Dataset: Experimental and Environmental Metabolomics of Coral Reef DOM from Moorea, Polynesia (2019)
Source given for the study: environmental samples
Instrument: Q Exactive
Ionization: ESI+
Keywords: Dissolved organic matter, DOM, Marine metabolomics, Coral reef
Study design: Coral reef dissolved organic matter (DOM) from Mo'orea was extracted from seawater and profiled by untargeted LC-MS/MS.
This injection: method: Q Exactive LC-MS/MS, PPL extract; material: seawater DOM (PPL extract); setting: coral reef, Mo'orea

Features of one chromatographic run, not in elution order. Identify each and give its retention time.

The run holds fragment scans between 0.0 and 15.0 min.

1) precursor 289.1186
> 175.1243,3%
> 186.0550,3% "C11H8NO2+"
> 188.0946,4% "C11H12N2O+•"
> 203.1183,5% "C12H15N2O+ (loss of C3H2O3)"
> 229.0986,3%
> 243.1136,19% "C14H15N2O2+ (loss of CH2O2)"
> 261.1239,9% "C14H17N2O3+ (loss of CO)"
> 271.1082,31% "C15H15N2O3+ (loss of H2O)"
> 271.1687,5%
> 289.1185,100% "C15H17N2O4+ precursor"
2) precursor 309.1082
> 245.0947,6%
> 255.0767,6% "C14H11N2O3+ (loss of 3 H2O)"
> 263.1034,7% "C13H15N2O4+ (loss of CH2O2)"
> 273.0877,31% "C14H13N2O4+ (loss of 2 H2O)"
> 273.1222,6%
> 291.0980,50% "C14H15N2O5+ (loss of H2O)"
> 291.1341,29%
> 292.0822,5% "C14H14NO6+ (loss of NH3)"
> 292.1216,6%
> 309.1088,100% "C14H17N2O6+ precursor"
3) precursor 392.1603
> 130.0653,27% "C9H8N+"
> 160.0759,100% "C10H10NO+"
> 172.0758,20% "C11H10NO+"
> 189.1026,91% "C11H13N2O+"
> 199.0868,20% "C12H11N2O+"
> 202.0864,33% "C12H12NO2+"
> 217.0980,26% "C12H13N2O2+"
> 227.0820,29% "C13H11N2O2+"
> 245.0925,54% "C13H13N2O3+"
> 375.1824,20%
4) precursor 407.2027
> 110.0603,9% "C6H8NO+"
> 114.0553,8% "C5H8NO2+"
> 126.0550,9% "C6H8NO2+"
> 128.0709,8% "C6H10NO2+"
> 172.0971,16% "C8H14NO3+"
> 244.1185,8% "C11H18NO5+"
> 303.1552,16% "C13H23N2O6+"
> 321.1663,32% "C13H25N2O7+ (loss of C4H6O2)"
> 389.1391,9%
> 389.1925,100% "C17H29N2O8+ (loss of H2O)"
5) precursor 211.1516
> 81.0701,9% "C6H9+"
> 93.0700,5% "C7H9+"
> 95.0856,13% "C7H11+"
> 101.0421,10% "C5H9S+"
> 107.0856,8% "C8H11+"
> 115.0577,6% "C6H11S+ (loss of C7H12)"
> 121.1013,9% "C9H13+ (loss of C4H10S)"
> 129.0733,10% "C7H13S+ (loss of C6H10)"
> 141.0734,7% "C8H13S+ (loss of C5H10)"
> 211.1517,100% "C13H23S+ precursor"
6) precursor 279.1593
> 105.0700,53% "C8H9+"
> 145.1014,27% "C11H13+"
> 159.1172,25% "C12H15+"
> 173.1328,27%
> 215.1433,23% "C15H19O+ (loss of CH2O2 + H2O)"
> 219.1384,68% "C14H19O2+ (loss of C2H4O2)"
> 233.1540,42% "C15H21O2+ (loss of CH2O2)"
> 243.1389,35% "C16H19O2+ (loss of 2 H2O)"
> 261.1487,100% "C16H21O3+ (loss of H2O)"
> 279.1597,90% "C16H23O4+ precursor"
7) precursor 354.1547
> 273.1125,45% "C16H17O4+ (loss of CH7NO3)"
> 291.1236,42% "C16H19O5+ (loss of CH5NO2)"
> 301.1075,42% "C17H17O5+ (loss of 2 H2O + NH3)"
> 301.1439,40%
> 319.1182,81% "C17H19O6+ (loss of H2O + NH3)"
> 319.1547,65%
> 336.1454,54% "C17H22NO6+ (loss of H2O)"
> 337.1292,100% "C17H21O7+ (loss of NH3)"
> 337.1658,51%
> 354.1548,60% "C17H24NO7+ precursor"
8) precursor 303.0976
> 162.0550,4% "C9H8NO2+"
> 197.0703,3% "C12H9N2O+"
> 204.0654,4% "C11H10NO3+ (loss of C4H5NO2)"
> 211.0868,4% "C13H11N2O+ (loss of C2H4O4)"
> 239.0817,49% "C14H11N2O2+ (loss of CH2O2 + H2O)"
> 241.0982,2%
> 257.0923,15% "C14H13N2O3+ (loss of CH2O2)"
> 267.0765,13% "C15H11N2O3+ (loss of 2 H2O)"
> 285.0872,23% "C15H13N2O4+ (loss of H2O)"
> 303.0985,100% "C15H15N2O5+ precursor"
9) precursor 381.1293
> 100.0758,18% "C5H10NO+"
> 176.0922,20% "C7H14NO4+"
> 317.1119,30%
> 335.1232,32% "C16H19N2O6+ (loss of CH2O2)"
> 345.1035,29%
> 363.1190,87% "C17H19N2O7+ (loss of H2O)"
> 363.1635,29%
> 364.1030,28% "C17H18NO8+ (loss of NH3)"
> 364.1555,22%
> 381.1283,100% "C17H21N2O8+ precursor"
10) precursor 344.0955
> 95.0492,6% "C6H7O+"
> 105.0336,100% "C7H5O+"
> 148.0759,10% "C9H10NO+"
> 151.0214,6% "C8H7OS+"
> 176.0530,15% "C10H10NS+"
> 192.0656,7% "C10H10NO3+"
> 194.0636,18% "C10H12NOS+"
> 222.0586,9% "C11H12NO2S+"
> 291.1960,5%
> 298.0902,5% "C17H16NO2S+ (loss of CH2O2)"
11) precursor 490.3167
> 145.1014,38% "C11H13+"
> 157.1013,32% "C12H13+"
> 161.0961,53% "C11H13O+"
> 239.1069,41% "C16H15O2+"
> 269.1542,32% "C18H21O2+"
> 297.1489,37%
> 315.1599,31% "C19H23O4+"
> 458.2906,45% "C27H40NO5+ (loss of CH4O)"
> 472.3071,33% "C28H42NO5+ (loss of H2O)"
> 490.3177,100% "C28H44NO6+ precursor"
12) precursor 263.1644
> 119.0856,10% "C9H11+"
> 133.1012,8% "C10H13+"
> 147.0805,13% "C10H11O+"
> 159.1170,7% "C12H15+"
> 161.0962,13% "C11H13O+"
> 189.0911,10% "C12H13O2+ (loss of C4H10O)"
> 203.1432,10% "C14H19O+ (loss of C2H4O2)"
> 207.1016,9% "C12H15O3+ (loss of C4H8)"
> 245.1538,12% "C16H21O2+ (loss of H2O)"
> 263.1643,100% "C16H23O3+ precursor"
13) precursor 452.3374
> 93.0700,4% "C7H9+"
> 95.0856,11% "C7H11+"
> 113.0962,5% "C7H13O+"
> 121.1014,4% "C9H13+"
> 142.0865,8% "C7H12NO2+"
> 322.2377,4% "C19H32NO3+"
> 416.3167,10% "C26H42NO3+ (loss of 2 H2O)"
> 417.1870,4%
> 434.3270,16% "C26H44NO4+ (loss of H2O)"
> 452.3375,100% "C26H46NO5+ precursor"
14) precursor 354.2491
> 87.0442,100% "C4H7O2+"
> 131.0704,22% "C6H11O3+"
> 219.1227,41%
> 237.1335,13% "C10H21O6+"
> 273.1482,11%
> 291.1588,10%
> 301.1431,11%
> 319.1538,26%
> 337.1275,11%
> 337.1645,23%
15) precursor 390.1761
> 89.0598,91% "C4H9O2+"
> 133.0860,52% "C6H13O3+"
> 291.1228,62% "C16H19O5+ (loss of CH9NO4)"
> 309.0971,83% "C15H17O7+ (loss of C2H11NO2)"
> 309.1335,54% "C16H21O6+ (loss of CH7NO3)"
> 319.1179,58% "C17H19O6+ (loss of H9NO3)"
> 337.0916,78%
> 337.1285,100% "C17H21O7+ (loss of 2 H2O + NH3)"
> 355.1020,88%
> 355.1388,81% "C17H23O8+ (loss of H2O + NH3)"
16) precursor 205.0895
> 83.0493,29% "C5H7O+"
> 87.0442,100% "C4H7O2+"
> 97.0649,76% "C6H9O+"
> 101.0598,39% "C5H9O2+"
> 113.0598,9% "C6H9O2+ (loss of C3H8OS)"
> 115.0391,75% "C5H7O3+ (loss of C4H10S)"
> 115.0755,11% "C6H11O2+ (loss of C3H6OS)"
> 125.0598,46% "C7H9O2+ (loss of C2H8OS)"
> 143.0704,22% "C7H11O3+ (loss of C2H6S)"
> 205.0886,91% "C9H17O3S+ precursor"

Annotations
1 (289.1186): Likely formula C15H16N2O4 ([M+H]+, ion C15H17N2O4+). Estimated probability 0.96. Observed at 7.7 min.
2 (309.1082): The ion is C14H17N2O6+. Observed at 1.4 min.
3 (392.1603): Likely formula C22H21N3O4 ([M+H]+, ion C22H22N3O4+). Observed at 6.9 min.
Chance of each structure for C22H21N3O4 [M+H]+: N#CCCOc1ccc(C2OC(c3c[nH]c4ccccc34)C(=O)NC2CO)cc1, p=0.23 | N#CCCOc1ccc(C(O)C2COC(c3c[nH]c4ccccc34)C(=O)N2)cc1, p=0.13 | other, p=0.64
4 (407.2027): Ion C17H31N2O9+; neutral C17H30N2O9, RDBE 4; structure open. Observed at 0.9 min.
5 (211.1516): The ion is C13H23S+. Observed at 3.3 min.
6 (279.1593): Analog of parthenolide (C=C1C(=O)OC2C1CCC(C)=CCCC1(C)OC21); mass difference +30.0106, +CH2O. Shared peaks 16, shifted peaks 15. That gives C16H22O4 ([M+H]+). The formula is firmer than the structure. Observed at 7.8 min.
7 (354.1547): The ion is C17H24NO7+. Estimated probability 1.00. Observed at 4.4 min.
8 (303.0976): The ion is C15H15N2O5+. Estimated probability 1.00. Observed at 2.8 min.
9 (381.1293): The ion is C17H21N2O8+. Observed at 1.4 min.
10 (344.0955): Likely formula C18H17NO4S ([M+H]+, ion C18H18NO4S+). Observed at 7.9 min.
Chance of each structure for C18H17NO4S [M+H]+: O=C(CSCC(NC(=O)c1ccccc1)C(=O)O)c1ccccc1 (in silico), p=0.21 | other, p=0.79
11 (490.3167): The ion is C28H44NO6+. Estimated probability 0.98. Observed at 6.6 min.
12 (263.1644): Level 3: related to the [M+H-H2O]+ ion of artemisinin, CC1CCC2C(C)C(=O)OC3OC4(C)CCC1C32OO4, with +CH2 -O (-1.9793 Da). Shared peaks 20, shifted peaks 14. Ion formula C16H23O3+. Treat the relationship as a lead only. Observed at 7.6 min.
13 (452.3374): The ion is C26H46NO5+. Estimated probability 0.98. Observed at 7.6 min.
14 (354.2491): Likely formula C16H32O7 ([M+NH4]+, ion C16H36NO7+). Observed at 5.7 min.
15 (390.1761): Likely formula C17H24O9 ([M+NH4]+, ion C17H28NO9+). Observed at 3.5 min.
16 (205.0895): Level 4: C9H17O3S+. Observed at 0.9 min.
